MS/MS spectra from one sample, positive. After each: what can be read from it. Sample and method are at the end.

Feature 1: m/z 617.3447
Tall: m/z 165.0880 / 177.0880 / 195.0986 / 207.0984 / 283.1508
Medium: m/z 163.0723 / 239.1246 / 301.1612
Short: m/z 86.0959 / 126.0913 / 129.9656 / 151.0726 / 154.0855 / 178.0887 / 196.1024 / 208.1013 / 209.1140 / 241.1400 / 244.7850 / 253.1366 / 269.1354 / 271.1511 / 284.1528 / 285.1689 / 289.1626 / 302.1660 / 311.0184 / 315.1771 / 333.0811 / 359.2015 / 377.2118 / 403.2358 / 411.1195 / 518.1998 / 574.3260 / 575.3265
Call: Not annotated. Retention 4.7 min.

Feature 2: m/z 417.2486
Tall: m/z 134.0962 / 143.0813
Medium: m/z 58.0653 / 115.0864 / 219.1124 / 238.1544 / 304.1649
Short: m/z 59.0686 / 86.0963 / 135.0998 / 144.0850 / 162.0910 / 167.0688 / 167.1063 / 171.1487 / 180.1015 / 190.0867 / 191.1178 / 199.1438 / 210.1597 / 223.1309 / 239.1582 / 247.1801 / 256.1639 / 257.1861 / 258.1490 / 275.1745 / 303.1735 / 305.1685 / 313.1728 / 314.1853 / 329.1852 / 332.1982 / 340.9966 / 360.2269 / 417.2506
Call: C22H33N4O4+; most likely C22H32N4O4 as [M+H]+. No structure assigned. Likely class: Carboxylic acids and derivatives. Estimated probability 1.00. Retention 4.8 min.
Structure candidates for C22H32N4O4 [M+H]+, most likely first: CC(C)CC1N=C(O)C(C)N(C)C(=O)CN=C(O)C(Cc2ccccc2)N(C)C1=O (14%); CC(C)CC1NC(=O)C(Cc2ccccc2)N(C)C(=O)CNC(=O)C(C)N(C)C1=O (in silico) (3%); something else (83%)
Peak assignments: 58.0653: C3H8N+; 115.0864: C5H11N2O+; 134.0962: C9H12N+; 143.0813: C6H11N2O2+; 162.0910: C10H12NO+; 171.1487: C9H19N2O+; 199.1438: C10H19N2O2+; 210.1597: C11H20N3O+; 219.1124: C12H15N2O2+ (loss of C10H18N2O2); 238.1544: C12H20N3O2+ (loss of C10H13NO2); 304.1649: C16H22N3O3+ (loss of C6H11NO); 314.1853: C18H24N3O2+ (loss of C4H9NO2); 329.1852: C19H25N2O3+ (loss of C3H8N2O); 417.2506: C22H33N4O4+ precursor

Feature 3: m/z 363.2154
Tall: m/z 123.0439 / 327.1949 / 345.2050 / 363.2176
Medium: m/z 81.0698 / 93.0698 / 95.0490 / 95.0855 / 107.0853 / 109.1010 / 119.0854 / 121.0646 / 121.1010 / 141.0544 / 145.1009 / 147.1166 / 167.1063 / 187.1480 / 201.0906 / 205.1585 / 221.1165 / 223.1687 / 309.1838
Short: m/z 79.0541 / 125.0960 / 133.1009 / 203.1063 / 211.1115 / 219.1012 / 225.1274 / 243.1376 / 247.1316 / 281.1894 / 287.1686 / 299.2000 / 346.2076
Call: Ion formula C21H31O5+; adduct and structure open. Likely class: Prenol lipids. Estimated probability 1.00. Retention 4.8 min.
Peak assignments: 79.0541: C6H7+; 81.0698: C6H9+; 93.0698: C7H9+; 95.0490: C6H7O+; 95.0855: C7H11+; 107.0853: C8H11+; 109.1010: C8H13+; 119.0854: C9H11+; 121.0646: C8H9O+; 121.1010: C9H13+; 123.0439: C7H7O2+; 125.0960: C8H13O+; 133.1009: C10H13+; 141.0544: C7H9O3+; 145.1009: C11H13+; 147.1166: C11H15+; 167.1063: C10H15O2+ (loss of C11H16O3); 187.1480: C14H19+ (loss of C7H12O5); 201.0906: C13H13O2+ (loss of C8H18O3); 203.1063: C13H15O2+ (loss of C8H16O3); 205.1585: C14H21O+ (loss of C7H10O4); 219.1012: C13H15O3+ (loss of C8H16O2); 221.1165: C13H17O3+ (loss of C8H14O2); 223.1687: C14H23O2+ (loss of C7H8O3); 243.1376: C16H19O2+ (loss of C5H12O3); 247.1316: C15H19O3+ (loss of C6H12O2); 281.1894: C20H25O+ (loss of CH6O4); 299.2000: C20H27O2+ (loss of CH2O2 + H2O); 309.1838: C21H25O2+ (loss of 3 H2O); 327.1949: C21H27O3+ (loss of 2 H2O); 345.2050: C21H29O4+ (loss of H2O); 363.2176: C21H31O5+ precursor

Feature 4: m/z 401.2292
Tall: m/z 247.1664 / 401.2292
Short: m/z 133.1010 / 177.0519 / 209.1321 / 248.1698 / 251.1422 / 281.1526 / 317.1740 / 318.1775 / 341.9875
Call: C22H34NaO5+; most likely C22H34O5 as [M+Na]+. No structure assigned. Likely class: Prenol lipids. Estimated probability 0.99. Retention 4.8 min.
Structure candidates for C22H34O5 [M+Na]+, most likely first: Tricycloalternarene 7b, COC1CCC2=C(CC3C(C(C)CCC(O)C(C)(C)O)=CCC3(C)O2)C1=O (9%); Tricycloalternarene 7a, COC1CCC(=O)C2=C1OC1(C)CC=C(C(C)CCC(O)C(C)(C)O)C1C2 (7%); something else (84%)
Peak assignments: 133.1010: C10H13+; 177.0519: C8H10NaO3+; 247.1664: C14H24NaO2+ (loss of C8H10O3); 317.1740: C19H25O4+ (loss of C3H9NaO); 401.2292: C22H34NaO5+ precursor

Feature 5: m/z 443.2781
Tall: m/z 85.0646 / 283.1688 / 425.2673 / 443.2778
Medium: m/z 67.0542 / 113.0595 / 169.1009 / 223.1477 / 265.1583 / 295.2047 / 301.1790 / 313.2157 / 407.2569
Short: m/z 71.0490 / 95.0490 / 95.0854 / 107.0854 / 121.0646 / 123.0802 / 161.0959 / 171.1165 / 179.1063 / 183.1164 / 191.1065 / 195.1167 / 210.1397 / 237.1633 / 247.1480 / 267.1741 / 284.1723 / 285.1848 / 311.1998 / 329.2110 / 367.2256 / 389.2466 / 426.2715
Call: Ion formula C27H39O5+; adduct and structure open. Likely class: Steroids and steroid derivatives. Estimated probability 1.00. Retention 4.8 min.
Peak assignments: 67.0542: C5H7+; 71.0490: C4H7O+; 85.0646: C5H9O+; 95.0490: C6H7O+; 95.0854: C7H11+; 107.0854: C8H11+; 113.0595: C6H9O2+; 121.0646: C8H9O+; 123.0802: C8H11O+; 161.0959: C11H13O+; 169.1009: C13H13+; 171.1165: C13H15+; 179.1063: C11H15O2+; 183.1164: C14H15+; 191.1065: C12H15O2+; 195.1167: C15H15+; 210.1397: C16H18+•; 223.1477: C17H19+; 237.1633: C18H21+; 265.1583: C19H21O+ (loss of C8H18O4); 267.1741: C19H23O+ (loss of C8H16O4); 283.1688: C19H23O2+ (loss of C8H16O3); 285.1848: C19H25O2+ (loss of C8H14O3); 295.2047: C21H27O+ (loss of C6H12O4); 301.1790: C19H25O3+ (loss of C8H14O2); 311.1998: C21H27O2+ (loss of C6H12O3); 313.2157: C21H29O2+ (loss of C6H10O3); 329.2110: C21H29O3+ (loss of C6H10O2); 367.2256: C24H31O3+ (loss of C3H8O2); 389.2466: C27H33O2+ (loss of 3 H2O); 407.2569: C27H35O3+ (loss of 2 H2O); 425.2673: C27H37O4+ (loss of H2O); 443.2778: C27H39O5+ precursor

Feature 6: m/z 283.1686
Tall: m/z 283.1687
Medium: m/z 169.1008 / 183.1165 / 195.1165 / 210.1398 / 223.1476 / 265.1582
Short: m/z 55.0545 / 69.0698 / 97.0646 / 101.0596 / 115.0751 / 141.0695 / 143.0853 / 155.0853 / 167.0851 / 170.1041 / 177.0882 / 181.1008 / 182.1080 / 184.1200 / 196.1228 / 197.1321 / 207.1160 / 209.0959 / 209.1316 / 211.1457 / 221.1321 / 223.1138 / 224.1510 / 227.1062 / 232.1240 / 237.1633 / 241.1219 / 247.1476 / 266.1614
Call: Ion formula C19H23O2+; adduct and structure open. Estimated probability 0.99. Co-elutes with scan 5, which gives this ion as a fragment: possibly formed in the source. Retention 4.8 min.
Peak assignments: 55.0545: C4H7+; 69.0698: C5H9+; 97.0646: C6H9O+ (loss of C13H14O); 101.0596: C5H9O2+ (loss of C14H14); 115.0751: C6H11O2+ (loss of C13H12); 141.0695: C11H9+ (loss of C8H14O2); 143.0853: C11H11+ (loss of C8H12O2); 155.0853: C12H11+ (loss of C7H12O2); 167.0851: C13H11+ (loss of C6H12O2); 169.1008: C13H13+ (loss of C6H10O2); 181.1008: C14H13+ (loss of C5H10O2); 183.1165: C14H15+ (loss of C5H8O2); 195.1165: C15H15+ (loss of C4H8O2); 197.1321: C15H17+ (loss of C4H6O2); 207.1160: C16H15+ (loss of C3H8O2); 209.0959: C15H13O+ (loss of C4H10O); 209.1316: C16H17+ (loss of C3H6O2); 210.1398: C16H18+•; 221.1321: C17H17+ (loss of C2H6O2); 223.1476: C17H19+ (loss of C2H4O2); 227.1062: C15H15O2+ (loss of C4H8); 237.1633: C18H21+ (loss of CH2O2); 241.1219: C16H17O2+ (loss of C3H6); 247.1476: C19H19+ (loss of 2 H2O); 265.1582: C19H21O+ (loss of H2O); 283.1687: C19H23O2+ precursor

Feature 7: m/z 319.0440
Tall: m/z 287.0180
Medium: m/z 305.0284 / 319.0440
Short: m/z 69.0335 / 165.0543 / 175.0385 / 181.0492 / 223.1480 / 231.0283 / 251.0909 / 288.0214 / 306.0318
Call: Ion formula C15H11O8+; adduct and structure open. Estimated probability 1.00. Retention 4.6 min.
Peak assignments: 175.0385: C10H7O3+ (loss of C5H4O5); 305.0284: C14H9O8+ (loss of CH2); 319.0440: C15H11O8+ precursor

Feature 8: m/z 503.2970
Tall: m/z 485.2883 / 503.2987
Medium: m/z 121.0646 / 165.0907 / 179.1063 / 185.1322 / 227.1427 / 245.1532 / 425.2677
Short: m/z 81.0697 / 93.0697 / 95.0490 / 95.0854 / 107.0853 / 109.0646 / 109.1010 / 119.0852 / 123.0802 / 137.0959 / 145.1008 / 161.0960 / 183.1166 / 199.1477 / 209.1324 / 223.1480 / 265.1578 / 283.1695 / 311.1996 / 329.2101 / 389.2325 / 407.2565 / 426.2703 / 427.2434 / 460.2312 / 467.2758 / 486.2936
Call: Ion formula C29H43O7+; adduct and structure open. Estimated probability 0.99. Retention 4.7 min.
Peak assignments: 81.0697: C6H9+; 93.0697: C7H9+; 95.0490: C6H7O+; 95.0854: C7H11+; 107.0853: C8H11+; 109.0646: C7H9O+; 109.1010: C8H13+; 119.0852: C9H11+; 121.0646: C8H9O+; 123.0802: C8H11O+; 137.0959: C9H13O+; 145.1008: C11H13+; 161.0960: C11H13O+; 165.0907: C10H13O2+; 179.1063: C11H15O2+; 183.1166: C14H15+; 185.1322: C14H17+; 199.1477: C15H19+; 209.1324: C16H17+; 223.1480: C17H19+; 227.1427: C16H19O+; 245.1532: C16H21O2+; 265.1578: C19H21O+; 283.1695: C19H23O2+; 311.1996: C21H27O2+ (loss of C8H16O5); 329.2101: C21H29O3+ (loss of C8H14O4); 389.2325: C23H33O5+ (loss of C6H10O2); 407.2565: C27H35O3+ (loss of C2H8O4); 425.2677: C27H37O4+ (loss of C2H6O3); 485.2883: C29H41O6+ (loss of H2O); 503.2987: C29H43O7+ precursor

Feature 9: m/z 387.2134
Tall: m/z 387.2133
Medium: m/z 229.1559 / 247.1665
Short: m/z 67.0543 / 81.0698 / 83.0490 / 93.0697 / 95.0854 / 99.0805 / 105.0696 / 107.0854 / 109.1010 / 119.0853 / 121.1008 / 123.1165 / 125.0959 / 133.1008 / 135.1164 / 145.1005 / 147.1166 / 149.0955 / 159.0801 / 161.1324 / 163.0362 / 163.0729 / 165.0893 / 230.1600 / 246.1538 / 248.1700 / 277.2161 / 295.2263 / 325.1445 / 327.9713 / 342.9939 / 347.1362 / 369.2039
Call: C21H32NaO5+; most likely C21H32O5 as [M+Na]+. No structure assigned. Estimated probability 0.96. Retention 4.7 min.
Peak assignments: 67.0543: C5H7+; 81.0698: C6H9+; 83.0490: C5H7O+; 93.0697: C7H9+; 95.0854: C7H11+; 107.0854: C8H11+; 109.1010: C8H13+; 119.0853: C9H11+; 121.1008: C9H13+; 123.1165: C9H15+; 125.0959: C8H13O+; 133.1008: C10H13+; 135.1164: C10H15+; 145.1005: C11H13+; 147.1166: C11H15+; 149.0955: C10H13O+; 159.0801: C11H11O+; 161.1324: C12H17+; 163.0362: C7H8NaO3+; 165.0893: C8H14NaO2+; 229.1559: C14H22NaO+ (loss of C7H10O4); 247.1665: C14H24NaO2+ (loss of C7H8O3); 277.2161: C18H29O2+ (loss of C3H3NaO3); 295.2263: C18H31O3+ (loss of C3HNaO2); 369.2039: C21H30NaO4+ (loss of H2O); 387.2133: C21H32NaO5+ precursor

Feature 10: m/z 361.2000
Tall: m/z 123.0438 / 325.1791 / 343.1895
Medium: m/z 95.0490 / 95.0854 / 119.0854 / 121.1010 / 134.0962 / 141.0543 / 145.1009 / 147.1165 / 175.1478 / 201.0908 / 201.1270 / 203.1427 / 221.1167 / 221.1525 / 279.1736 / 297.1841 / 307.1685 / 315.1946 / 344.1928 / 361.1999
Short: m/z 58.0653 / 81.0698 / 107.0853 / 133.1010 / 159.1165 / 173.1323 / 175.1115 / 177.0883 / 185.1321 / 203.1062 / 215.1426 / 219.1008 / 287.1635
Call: Ion formula C21H29O5+; adduct and structure open. Likely class: Prenol lipids. Estimated probability 1.00. Retention 4.6 min.
Peak assignments: 81.0698: C6H9+; 95.0490: C6H7O+; 95.0854: C7H11+; 107.0853: C8H11+; 119.0854: C9H11+; 121.1010: C9H13+; 123.0438: C7H7O2+; 133.1010: C10H13+; 141.0543: C7H9O3+; 145.1009: C11H13+; 147.1165: C11H15+; 159.1165: C12H15+; 173.1323: C13H17+ (loss of C8H12O5); 175.1115: C12H15O+ (loss of C9H14O4); 175.1478: C13H19+ (loss of C8H10O5); 185.1321: C14H17+ (loss of C7H12O5); 201.0908: C13H13O2+ (loss of C8H16O3); 201.1270: C14H17O+ (loss of C7H12O4); 203.1062: C13H15O2+ (loss of C8H14O3); 203.1427: C14H19O+ (loss of C7H10O4); 215.1426: C15H19O+ (loss of C6H10O4); 219.1008: C13H15O3+ (loss of C8H14O2); 221.1167: C13H17O3+ (loss of C8H12O2); 221.1525: C14H21O2+ (loss of C7H8O3); 279.1736: C20H23O+ (loss of CH6O4); 287.1635: C18H23O3+ (loss of C3H6O2); 297.1841: C20H25O2+ (loss of CH2O2 + H2O); 307.1685: C21H23O2+ (loss of 3 H2O); 315.1946: C20H27O3+ (loss of CH2O2); 325.1791: C21H25O3+ (loss of 2 H2O); 343.1895: C21H27O4+ (loss of H2O); 361.1999: C21H29O5+ precursor

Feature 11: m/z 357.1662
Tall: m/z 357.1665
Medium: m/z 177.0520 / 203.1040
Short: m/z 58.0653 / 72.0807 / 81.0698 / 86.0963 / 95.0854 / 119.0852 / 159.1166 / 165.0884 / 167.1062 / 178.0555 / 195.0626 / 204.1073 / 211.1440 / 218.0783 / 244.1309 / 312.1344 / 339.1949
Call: C19H26NaO5+; most likely C19H26O5 as [M+Na]+. No structure assigned. Estimated probability 0.92. Retention 4.8 min.
Peak assignments: 177.0520: C8H10NaO3+ (loss of C11H16O2); 203.1040: C11H16NaO2+ (loss of C8H10O3); 357.1665: C19H26NaO5+ precursor

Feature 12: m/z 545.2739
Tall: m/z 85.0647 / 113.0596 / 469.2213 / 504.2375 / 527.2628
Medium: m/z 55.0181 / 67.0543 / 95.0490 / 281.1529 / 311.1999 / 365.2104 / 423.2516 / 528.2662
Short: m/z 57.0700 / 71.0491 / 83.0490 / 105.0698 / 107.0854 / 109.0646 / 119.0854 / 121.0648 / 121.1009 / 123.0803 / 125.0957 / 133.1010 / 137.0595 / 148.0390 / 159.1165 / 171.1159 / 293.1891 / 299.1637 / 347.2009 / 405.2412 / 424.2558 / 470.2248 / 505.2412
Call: Best ion formula, uncertain: C30H41O9+. Estimated probability 0.78. Retention 4.6 min.
Peak assignments: 55.0181: C3H3O+; 57.0700: C4H9+; 67.0543: C5H7+; 71.0491: C4H7O+; 83.0490: C5H7O+; 85.0647: C5H9O+; 95.0490: C6H7O+; 105.0698: C8H9+; 107.0854: C8H11+; 109.0646: C7H9O+; 113.0596: C6H9O2+; 119.0854: C9H11+; 121.0648: C8H9O+; 121.1009: C9H13+; 123.0803: C8H11O+; 125.0957: C8H13O+; 133.1010: C10H13+; 137.0595: C8H9O2+; 159.1165: C12H15+; 171.1159: C13H15+; 281.1529: C19H21O2+; 293.1891: C21H25O+; 299.1637: C19H23O3+; 311.1999: C21H27O2+; 347.2009: C24H27O2+ (loss of C6H14O7); 365.2104: C24H29O3+ (loss of C6H12O6); 405.2412: C27H33O3+ (loss of C3H8O6); 423.2516: C27H35O4+ (loss of C3H6O5); 469.2213: C27H33O7+ (loss of C3H8O2); 527.2628: C30H39O8+ (loss of H2O)

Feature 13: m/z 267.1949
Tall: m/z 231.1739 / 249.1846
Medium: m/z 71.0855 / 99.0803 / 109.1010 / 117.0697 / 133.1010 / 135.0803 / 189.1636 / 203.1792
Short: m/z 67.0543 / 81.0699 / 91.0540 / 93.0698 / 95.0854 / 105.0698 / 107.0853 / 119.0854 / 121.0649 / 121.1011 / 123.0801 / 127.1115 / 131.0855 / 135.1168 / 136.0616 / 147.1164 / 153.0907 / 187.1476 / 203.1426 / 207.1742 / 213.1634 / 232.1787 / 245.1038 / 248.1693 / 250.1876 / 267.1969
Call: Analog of FA 18:2;O; mass difference -30.0470, -C2H6. Formula C16H26O3, [M+H]+. The formula is firmer than the structure. Retention 4.7 min.
Peak assignments: 67.0543: C5H7+; 81.0699: C6H9+ (loss of C10H18O3); 91.0540: C7H7+ (loss of C9H20O3); 93.0698: C7H9+ (loss of C9H18O3); 95.0854: C7H11+ (loss of C9H16O3); 99.0803: C6H11O+ (loss of C10H16O2); 105.0698: C8H9+ (loss of C8H18O3); 107.0853: C8H11+ (loss of C8H16O3); 109.1010: C8H13+ (loss of C8H14O3); 117.0697: C9H9+ (loss of C7H18O3); 119.0854: C9H11+ (loss of C7H16O3); 121.0649: C8H9O+ (loss of C8H18O2); 121.1011: C9H13+ (loss of C7H14O3); 123.0801: C8H11O+ (loss of C8H16O2); 127.1115: C8H15O+ (loss of C8H12O2); 131.0855: C10H11+ (loss of C6H16O3); 133.1010: C10H13+ (loss of C6H14O3); 135.0803: C9H11O+ (loss of C7H16O2); 135.1168: C10H15+ (loss of C6H12O3); 147.1164: C11H15+ (loss of C5H12O3); 187.1476: C14H19+ (loss of C2H8O3); 203.1792: C15H23+ (loss of CH2O2 + H2O); 213.1634: C16H21+ (loss of 3 H2O); 231.1739: C16H23O+ (loss of 2 H2O); 249.1846: C16H25O2+ (loss of H2O); 267.1969: C16H27O3+ precursor

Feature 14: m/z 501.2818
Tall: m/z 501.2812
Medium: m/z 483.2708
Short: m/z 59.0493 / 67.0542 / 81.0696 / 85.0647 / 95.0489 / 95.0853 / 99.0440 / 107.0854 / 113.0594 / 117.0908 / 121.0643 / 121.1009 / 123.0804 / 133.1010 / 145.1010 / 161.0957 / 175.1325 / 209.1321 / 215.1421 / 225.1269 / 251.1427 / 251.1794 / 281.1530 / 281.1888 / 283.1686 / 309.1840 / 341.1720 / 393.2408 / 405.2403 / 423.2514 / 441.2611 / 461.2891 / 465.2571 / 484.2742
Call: C27H42NaO7+; most likely C27H42O7 as [M+Na]+. No structure assigned. Likely class: Steroids and steroid derivatives. Estimated probability 0.97. Retention 4.8 min.
Structure candidates for C27H42O7 [M+Na]+, most likely first: CC(C)(O)CCC(O)C(C)(O)C1CCC2(O)C3=CC(=O)C4CC(=O)C(O)CC4(C)C3CCC12C (27%); CC1(C)CCC(C(C)(O)C2CCC3(O)C4=CC(=O)C5(O)CC(O)C(O)CC5(C)C4CCC23C)O1 (6%); CC(C)(O)CCC(O)C(C)(O)C1CC=C2C3=C(CCC21C)C1(C)CC(O)C(O)CC1(O)C(=O)C3 (5%); something else (62%)
Peak assignments: 59.0493: C3H7O+; 85.0647: C5H9O+; 99.0440: C5H7O2+; 113.0594: C6H9O2+; 117.0908: C6H13O2+; 441.2611: C25H38NaO5+ (loss of C2H4O2); 483.2708: C27H40NaO6+ (loss of H2O); 501.2812: C27H42NaO7+ precursor

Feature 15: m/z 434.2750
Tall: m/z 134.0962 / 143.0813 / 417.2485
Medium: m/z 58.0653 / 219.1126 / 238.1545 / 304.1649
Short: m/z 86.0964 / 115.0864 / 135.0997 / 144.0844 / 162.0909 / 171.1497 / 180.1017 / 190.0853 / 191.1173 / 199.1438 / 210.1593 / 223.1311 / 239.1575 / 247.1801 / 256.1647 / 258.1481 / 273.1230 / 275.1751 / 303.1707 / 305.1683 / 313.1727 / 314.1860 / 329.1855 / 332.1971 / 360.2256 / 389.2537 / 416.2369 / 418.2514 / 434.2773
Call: C22H36N5O4+; most likely C22H32N4O4 as [M+NH4]+. No structure assigned. Likely class: Carboxylic acids and derivatives. Estimated probability 0.99. Retention 4.6 min.
Peak assignments: 58.0653: C3H8N+; 115.0864: C5H11N2O+; 134.0962: C9H12N+; 143.0813: C6H11N2O2+; 162.0909: C10H12NO+; 199.1438: C10H19N2O2+; 210.1593: C11H20N3O+; 219.1126: C12H15N2O2+; 238.1545: C12H20N3O2+ (loss of C10H16N2O2); 247.1801: C15H23N2O+ (loss of C7H13N3O3); 256.1647: C12H22N3O3+ (loss of C10H14N2O); 304.1649: C16H22N3O3+ (loss of C6H14N2O); 314.1860: C18H24N3O2+ (loss of C4H12N2O2); 329.1855: C19H25N2O3+ (loss of C3H11N3O); 417.2485: C22H33N4O4+ (loss of NH3); 434.2773: C22H36N5O4+ precursor

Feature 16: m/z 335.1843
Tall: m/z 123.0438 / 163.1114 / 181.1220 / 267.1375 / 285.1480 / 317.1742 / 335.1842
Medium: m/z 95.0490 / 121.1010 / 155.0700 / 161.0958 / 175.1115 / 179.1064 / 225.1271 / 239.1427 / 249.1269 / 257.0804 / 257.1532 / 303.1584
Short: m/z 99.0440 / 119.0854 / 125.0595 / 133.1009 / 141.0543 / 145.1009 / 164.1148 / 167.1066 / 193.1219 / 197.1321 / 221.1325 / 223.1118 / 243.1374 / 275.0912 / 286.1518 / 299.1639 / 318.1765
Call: Ion formula C19H27O5+; adduct and structure open. Estimated probability 1.00. Retention 4.8 min.
Peak assignments: 95.0490: C6H7O+; 99.0440: C5H7O2+; 119.0854: C9H11+; 121.1010: C9H13+; 123.0438: C7H7O2+; 125.0595: C7H9O2+; 133.1009: C10H13+; 141.0543: C7H9O3+ (loss of C12H18O2); 145.1009: C11H13+ (loss of C8H14O5); 155.0700: C8H11O3+ (loss of C11H16O2); 161.0958: C11H13O+ (loss of C8H14O4); 163.1114: C11H15O+ (loss of C8H12O4); 167.1066: C10H15O2+ (loss of C9H12O3); 175.1115: C12H15O+ (loss of C7H12O4); 179.1064: C11H15O2+ (loss of C8H12O3); 181.1220: C11H17O2+ (loss of C8H10O3); 193.1219: C12H17O2+ (loss of C7H10O3); 197.1321: C15H17+ (loss of C4H10O5); 221.1325: C17H17+ (loss of C2H10O5); 223.1118: C16H15O+ (loss of C3H12O4); 225.1271: C16H17O+ (loss of C3H10O4); 239.1427: C17H19O+ (loss of C2H8O4); 243.1374: C16H19O2+ (loss of C3H8O3); 249.1269: C18H17O+ (loss of CH10O4); 257.1532: C17H21O2+ (loss of C2H6O3); 267.1375: C18H19O2+ (loss of CH8O3); 285.1480: C18H21O3+ (loss of CH6O2); 299.1639: C19H23O3+ (loss of 2 H2O); 303.1584: C18H23O4+ (loss of CH4O); 317.1742: C19H25O4+ (loss of H2O); 335.1842: C19H27O5+ precursor

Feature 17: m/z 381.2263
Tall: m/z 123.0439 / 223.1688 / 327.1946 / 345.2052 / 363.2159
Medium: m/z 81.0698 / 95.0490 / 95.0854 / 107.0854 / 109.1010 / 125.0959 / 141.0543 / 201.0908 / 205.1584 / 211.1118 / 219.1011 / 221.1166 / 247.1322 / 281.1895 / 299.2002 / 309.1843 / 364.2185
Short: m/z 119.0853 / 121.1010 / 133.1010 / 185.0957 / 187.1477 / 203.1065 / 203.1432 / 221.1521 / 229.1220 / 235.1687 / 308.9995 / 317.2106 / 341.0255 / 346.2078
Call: Ion formula C21H33O6+; adduct and structure open. Estimated probability 0.99. Retention 4.7 min.
Peak assignments: 81.0698: C6H9+; 95.0490: C6H7O+; 95.0854: C7H11+; 107.0854: C8H11+; 109.1010: C8H13+; 119.0853: C9H11+; 121.1010: C9H13+; 123.0439: C7H7O2+; 125.0959: C8H13O+; 133.1010: C10H13+; 141.0543: C7H9O3+; 185.0957: C13H13O+ (loss of C8H20O5); 187.1477: C14H19+ (loss of C7H14O6); 201.0908: C13H13O2+ (loss of C8H20O4); 203.1065: C13H15O2+ (loss of C8H18O4); 203.1432: C14H19O+ (loss of C7H14O5); 205.1584: C14H21O+ (loss of C7H12O5); 219.1011: C13H15O3+ (loss of C8H18O3); 221.1166: C13H17O3+ (loss of C8H16O3); 223.1688: C14H23O2+ (loss of C7H10O4); 235.1687: C15H23O2+ (loss of C6H10O4); 247.1322: C15H19O3+ (loss of C6H14O3); 281.1895: C20H25O+ (loss of CH8O5); 299.2002: C20H27O2+ (loss of CH6O4); 309.1843: C21H25O2+ (loss of H8O4); 317.2106: C20H29O3+ (loss of CH2O2 + H2O); 327.1946: C21H27O3+ (loss of 3 H2O); 345.2052: C21H29O4+ (loss of 2 H2O); 363.2159: C21H31O5+ (loss of H2O)

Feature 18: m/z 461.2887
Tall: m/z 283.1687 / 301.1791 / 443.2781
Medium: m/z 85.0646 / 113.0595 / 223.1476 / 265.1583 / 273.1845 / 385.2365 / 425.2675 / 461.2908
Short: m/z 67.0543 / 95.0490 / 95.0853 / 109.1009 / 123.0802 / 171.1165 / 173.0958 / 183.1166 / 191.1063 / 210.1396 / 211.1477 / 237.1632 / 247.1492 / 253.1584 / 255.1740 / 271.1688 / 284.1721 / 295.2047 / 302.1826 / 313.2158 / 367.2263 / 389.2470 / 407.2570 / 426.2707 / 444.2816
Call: Ion formula C27H41O6+; adduct and structure open. Estimated probability 1.00. Retention 4.8 min.
Peak assignments: 67.0543: C5H7+; 85.0646: C5H9O+; 95.0490: C6H7O+; 95.0853: C7H11+; 109.1009: C8H13+; 113.0595: C6H9O2+; 123.0802: C8H11O+; 171.1165: C13H15+; 173.0958: C12H13O+; 183.1166: C14H15+; 191.1063: C12H15O2+; 211.1477: C16H19+; 223.1476: C17H19+; 237.1632: C18H21+; 253.1584: C18H21O+; 255.1740: C18H23O+; 271.1688: C18H23O2+ (loss of C9H18O4); 273.1845: C18H25O2+ (loss of C9H16O4); 283.1687: C19H23O2+ (loss of C8H18O4); 295.2047: C21H27O+ (loss of C6H14O5); 301.1791: C19H25O3+ (loss of C8H16O3); 313.2158: C21H29O2+ (loss of C6H12O4); 367.2263: C24H31O3+ (loss of C3H10O3); 385.2365: C24H33O4+ (loss of C3H8O2); 389.2470: C27H33O2+ (loss of H8O4); 407.2570: C27H35O3+ (loss of 3 H2O); 425.2675: C27H37O4+ (loss of 2 H2O); 443.2781: C27H39O5+ (loss of H2O); 461.2908: C27H41O6+ precursor

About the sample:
Organism: Alternaria
MS platform: Q Exactive
Sample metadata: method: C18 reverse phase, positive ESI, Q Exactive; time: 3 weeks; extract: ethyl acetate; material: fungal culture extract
Title: Chemical and Genetic Fungal Diversity
